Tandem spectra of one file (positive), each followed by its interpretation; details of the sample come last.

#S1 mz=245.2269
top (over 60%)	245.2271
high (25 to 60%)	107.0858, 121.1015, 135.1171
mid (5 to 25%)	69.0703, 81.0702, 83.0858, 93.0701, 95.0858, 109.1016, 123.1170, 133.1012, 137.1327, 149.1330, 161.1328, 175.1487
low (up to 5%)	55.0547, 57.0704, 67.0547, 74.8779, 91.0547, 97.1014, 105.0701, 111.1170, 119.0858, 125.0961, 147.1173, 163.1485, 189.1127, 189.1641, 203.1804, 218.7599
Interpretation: Best ion formula, uncertain: C18H29+. Eluted at 6.3 min.
Peak assignments: 245.2271 C18H29+ precursor; 203.1804 C15H23+; 189.1641 C14H21+; 175.1487 C13H19+; 163.1485 C12H19+; 161.1328 C12H17+; 149.1330 C11H17+; 147.1173 C11H15+; 137.1327 C10H17+; 135.1171 C10H15+; 133.1012 C10H13+; 123.1170 C9H15+; 121.1015 C9H13+; 119.0858 C9H11+; 111.1170 C8H15+; 109.1016 C8H13+; 107.0858 C8H11+; 105.0701 C8H9+; 97.1014 C7H13+; 95.0858 C7H11+; 93.0701 C7H9+; 91.0547 C7H7+; 83.0858 C6H11+; 81.0702 C6H9+; 69.0703 C5H9+; 67.0547 C5H7+; 57.0704 C4H9+

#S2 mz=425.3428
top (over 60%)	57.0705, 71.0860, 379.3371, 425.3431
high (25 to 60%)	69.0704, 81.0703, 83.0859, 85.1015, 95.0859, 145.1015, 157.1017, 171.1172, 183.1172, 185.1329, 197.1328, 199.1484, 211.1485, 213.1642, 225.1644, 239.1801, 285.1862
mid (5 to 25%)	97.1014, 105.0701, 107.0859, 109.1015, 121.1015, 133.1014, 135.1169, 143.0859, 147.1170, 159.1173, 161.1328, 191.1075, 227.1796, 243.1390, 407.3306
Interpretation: Composition C29H45O2+; not identified further. Eluted at 6.3 min.
Peak assignments: 425.3431 C29H45O2+ precursor; 407.3306 C29H43O+; 379.3371 C28H43+; 285.1862 C19H25O2+; 243.1390 C16H19O2+; 239.1801 C18H23+; 227.1796 C17H23+; 225.1644 C17H21+; 213.1642 C16H21+; 211.1485 C16H19+; 199.1484 C15H19+; 197.1328 C15H17+; 191.1075 C12H15O2+; 185.1329 C14H17+; 183.1172 C14H15+; 171.1172 C13H15+; 161.1328 C12H17+; 159.1173 C12H15+; 157.1017 C12H13+; 147.1170 C11H15+; 145.1015 C11H13+; 143.0859 C11H11+; 135.1169 C10H15+; 133.1014 C10H13+; 121.1015 C9H13+; 109.1015 C8H13+; 107.0859 C8H11+; 105.0701 C8H9+; 97.1014 C7H13+; 95.0859 C7H11+; 85.1015 C6H13+; 83.0859 C6H11+; 81.0703 C6H9+; 71.0860 C5H11+; 69.0704 C5H9+; 57.0705 C4H9+

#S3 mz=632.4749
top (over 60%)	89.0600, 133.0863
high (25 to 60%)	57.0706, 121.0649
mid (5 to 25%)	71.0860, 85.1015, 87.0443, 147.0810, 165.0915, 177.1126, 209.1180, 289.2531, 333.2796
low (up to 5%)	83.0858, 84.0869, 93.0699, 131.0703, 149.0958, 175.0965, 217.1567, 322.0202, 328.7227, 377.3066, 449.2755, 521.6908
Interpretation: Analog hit: Nonoxynol-9 | CCCCCCCCCc1ccc(OCCOCCOCCOCCOCCOCCOCCOCCOCCO)cc1 | [M+NH4]+ | delta -1.9793 | +CH2 -O. That gives C34H62O9 ([M+NH4]+). The scaffold is a hypothesis. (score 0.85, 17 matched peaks). Eluted at 6.3 min.
Peak assignments: 333.2796 C22H37O2+; 289.2531 C20H33O+; 209.1180 C12H17O3+; 175.0965 C8H15O4+; 165.0915 C10H13O2+; 149.0958 C10H13O+; 147.0810 C10H11O+; 131.0703 C6H11O3+; 121.0649 C8H9O+; 93.0699 C7H9+; 87.0443 C4H7O2+; 85.1015 C6H13+; 71.0860 C5H11+; 57.0706 C4H9+

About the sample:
Sample origin: Homo sapiens
MS platform: Q Exactive
Study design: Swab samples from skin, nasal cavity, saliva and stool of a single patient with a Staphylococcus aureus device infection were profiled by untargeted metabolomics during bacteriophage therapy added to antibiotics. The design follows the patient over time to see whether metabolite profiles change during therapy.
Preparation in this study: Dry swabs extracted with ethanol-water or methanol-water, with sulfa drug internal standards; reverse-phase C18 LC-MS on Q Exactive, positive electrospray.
Time: day 22
Clinical group: Staphylococcus aureus device infection
Material: skin swab
Extract: ethanol-water (1:1)
Treatment: bacteriophage therapy with antibiotics
Method: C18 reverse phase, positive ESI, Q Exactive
Project: Bacteriophage
